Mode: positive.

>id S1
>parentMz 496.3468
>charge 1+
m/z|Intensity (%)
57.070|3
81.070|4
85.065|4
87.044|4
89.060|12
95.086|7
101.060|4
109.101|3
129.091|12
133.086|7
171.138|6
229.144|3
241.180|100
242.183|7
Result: Likely formula C24H46O9 ([M+NH4]+, ion C24H50NO9+). Eluted at 5.1 min.
Fragment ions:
85.065 C5H9O+
89.060 C4H9O2+
95.086 C7H11+
101.060 C5H9O2+
129.091 C7H13O2+
171.138 C10H19O2+
241.180 C14H25O3+

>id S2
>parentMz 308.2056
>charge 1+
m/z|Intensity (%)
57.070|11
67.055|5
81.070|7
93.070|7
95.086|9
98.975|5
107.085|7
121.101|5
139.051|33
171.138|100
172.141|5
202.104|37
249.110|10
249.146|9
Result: Likely formula C14H26O6 ([M+NH4]+, ion C14H30NO6+). Eluted at 5.1 min.
Fragment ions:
57.070 C4H9+
67.055 C5H7+
81.070 C6H9+
93.070 C7H9+
95.086 C7H11+
107.085 C8H11+
121.101 C9H13+
171.138 C10H19O2+
Chance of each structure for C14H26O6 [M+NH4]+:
2-[2-(2-octanoyloxyethoxy)ethoxy]acetic acid, CCCCCCCC(=O)OCCOCCOCC(=O)O 49%
none of these 51%

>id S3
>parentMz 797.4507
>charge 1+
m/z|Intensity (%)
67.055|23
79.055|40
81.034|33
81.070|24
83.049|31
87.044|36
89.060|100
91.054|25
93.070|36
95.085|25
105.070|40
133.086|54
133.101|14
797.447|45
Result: Likely formula C36H70O17 ([M+Na]+, ion C36H70NaO17+). Class: Carboxylic acids and derivatives. Another ion of the same compound would help confirm this. Eluted at 5.4 min.
Fragment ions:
67.055 C5H7+
79.055 C6H7+
81.034 C5H5O+
81.070 C6H9+
83.049 C5H7O+
87.044 C4H7O2+
89.060 C4H9O2+
91.054 C7H7+
93.070 C7H9+
95.085 C7H11+
105.070 C8H9+
797.447 precursor

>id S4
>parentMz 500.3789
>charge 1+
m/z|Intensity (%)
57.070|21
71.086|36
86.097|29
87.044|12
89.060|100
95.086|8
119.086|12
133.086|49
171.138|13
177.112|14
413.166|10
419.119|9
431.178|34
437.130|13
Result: Ion formula C24H54NO9+; adduct and structure open. Class: Organooxygen compounds. Eluted at 5.5 min.
Fragment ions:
57.070 C4H9+
71.086 C5H11+
87.044 C4H7O2+
89.060 C4H9O2+
95.086 C7H11+
119.086 C9H11+
171.138 C10H19O2+
177.112 C8H17O4+

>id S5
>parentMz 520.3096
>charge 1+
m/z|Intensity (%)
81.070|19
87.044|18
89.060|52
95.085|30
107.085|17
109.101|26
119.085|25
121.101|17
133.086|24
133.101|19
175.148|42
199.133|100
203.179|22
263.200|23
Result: Ion formula C23H47NNaO10+; adduct and structure open. Another ion of the same compound would help confirm this. Eluted at 5.8 min.
Fragment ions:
81.070 C6H9+
87.044 C4H7O2+
89.060 C4H9O2+
95.085 C7H11+
107.085 C8H11+
109.101 C8H13+
119.085 C9H11+
121.101 C9H13+
175.148 C13H19+
199.133 C11H19O3+
203.179 C15H23+
263.200 C17H27O2+

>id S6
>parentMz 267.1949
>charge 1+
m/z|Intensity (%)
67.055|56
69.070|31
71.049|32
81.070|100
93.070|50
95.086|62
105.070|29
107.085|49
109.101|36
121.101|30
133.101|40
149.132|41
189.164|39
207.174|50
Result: Ion formula C16H27O3+; adduct and structure open. Eluted at 5.8 min.
Fragment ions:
67.055 C5H7+
69.070 C5H9+
71.049 C4H7O+
81.070 C6H9+
93.070 C7H9+
95.086 C7H11+
105.070 C8H9+
107.085 C8H11+
109.101 C8H13+
121.101 C9H13+
149.132 C11H17+
189.164 C14H21+
207.174 C14H23O+

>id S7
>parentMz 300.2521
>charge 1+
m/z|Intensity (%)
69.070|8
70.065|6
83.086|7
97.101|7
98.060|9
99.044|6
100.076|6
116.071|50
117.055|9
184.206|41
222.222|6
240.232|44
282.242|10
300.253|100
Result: Ion formula probably C17H34NO3+. Eluted at 5.9 min.
Fragment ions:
69.070 C5H9+
70.065 C4H8N+
83.086 C6H11+
97.101 C7H13+
98.060 C5H8NO+
99.044 C5H7O2+
100.076 C5H10NO+
116.071 C5H10NO2+
117.055 C5H9O3+
184.206 C12H26N+
222.222 C15H28N+
240.232 C15H30NO+
282.242 C17H32NO2+
300.253 precursor

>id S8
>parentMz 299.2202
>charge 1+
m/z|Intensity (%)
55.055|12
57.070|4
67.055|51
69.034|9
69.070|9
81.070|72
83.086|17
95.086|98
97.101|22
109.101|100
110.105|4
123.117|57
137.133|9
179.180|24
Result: Likely formula C17H30O4 ([M+H]+, ion C17H31O4+). Eluted at 6.6 min.
Fragment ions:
55.055 C4H7+
67.055 C5H7+
69.034 C4H5O+
69.070 C5H9+
81.070 C6H9+
83.086 C6H11+
95.086 C7H11+
97.101 C7H13+
109.101 C8H13+
123.117 C9H15+
137.133 C10H17+
179.180 C13H23+

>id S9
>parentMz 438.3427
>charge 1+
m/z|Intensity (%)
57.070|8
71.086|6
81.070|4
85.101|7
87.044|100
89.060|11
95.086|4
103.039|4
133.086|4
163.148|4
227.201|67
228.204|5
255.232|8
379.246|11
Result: Likely formula C22H44O7 ([M+NH4]+, ion C22H48NO7+). Eluted at 6.9 min.
Fragment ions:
57.070 C4H9+
71.086 C5H11+
81.070 C6H9+
85.101 C6H13+
87.044 C4H7O2+
89.060 C4H9O2+
95.086 C7H11+
103.039 C4H7O3+
227.201 C14H27O2+

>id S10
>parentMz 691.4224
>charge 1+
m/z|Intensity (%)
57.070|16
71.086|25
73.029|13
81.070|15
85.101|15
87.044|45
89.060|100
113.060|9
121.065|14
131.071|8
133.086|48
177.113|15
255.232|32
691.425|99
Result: Likely formula C33H64O13 ([M+Na]+, ion C33H64NaO13+). Class: Carboxylic acids and derivatives. Another ion of the same compound would help confirm this. Eluted at 7.0 min.
Fragment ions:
57.070 C4H9+
71.086 C5H11+
73.029 C3H5O2+
81.070 C6H9+
85.101 C6H13+
87.044 C4H7O2+
89.060 C4H9O2+
113.060 C6H9O2+
121.065 C8H9O+
131.071 C6H11O3+
177.113 C8H17O4+
255.232 C16H31O2+
691.425 precursor

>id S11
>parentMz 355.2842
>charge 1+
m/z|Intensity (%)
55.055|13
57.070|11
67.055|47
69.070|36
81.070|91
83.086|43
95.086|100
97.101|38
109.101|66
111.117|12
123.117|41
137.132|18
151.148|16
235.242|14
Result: Ion formula C21H39O4+; adduct and structure open. Eluted at 7.9 min.
Fragment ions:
55.055 C4H7+
57.070 C4H9+
67.055 C5H7+
69.070 C5H9+
81.070 C6H9+
83.086 C6H11+
95.086 C7H11+
97.101 C7H13+
109.101 C8H13+
111.117 C8H15+
123.117 C9H15+
137.132 C10H17+
151.148 C11H19+
235.242 C17H31+

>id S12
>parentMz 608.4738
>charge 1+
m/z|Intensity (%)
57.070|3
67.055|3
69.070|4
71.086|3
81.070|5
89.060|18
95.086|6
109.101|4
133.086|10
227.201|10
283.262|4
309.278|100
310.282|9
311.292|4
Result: Likely formula C32H62O9 ([M+NH4]+, ion C32H66NO9+). Class: Fatty Acyls. Eluted at 8.2 min.
Fragment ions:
81.070 C6H9+
95.086 C7H11+
227.201 C14H27O2+
309.278 C20H37O2+
Chance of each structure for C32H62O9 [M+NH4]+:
CCCCCCCCC=CCCCCCCCC(=O)OCCOCCOCCOCCOCCOCCOCCO (in silico) 17%
none of these 83%

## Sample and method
Source: Homo sapiens
Acquired on: Q Exactive
Study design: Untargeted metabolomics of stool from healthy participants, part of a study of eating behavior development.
Extract: ethanol-water (9:1)
Clinical group: healthy
Method: C18 RP-UHPLC, Q Exactive, positive mode
Material: stool
Study: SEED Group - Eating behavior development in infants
Keywords: Metabolomics
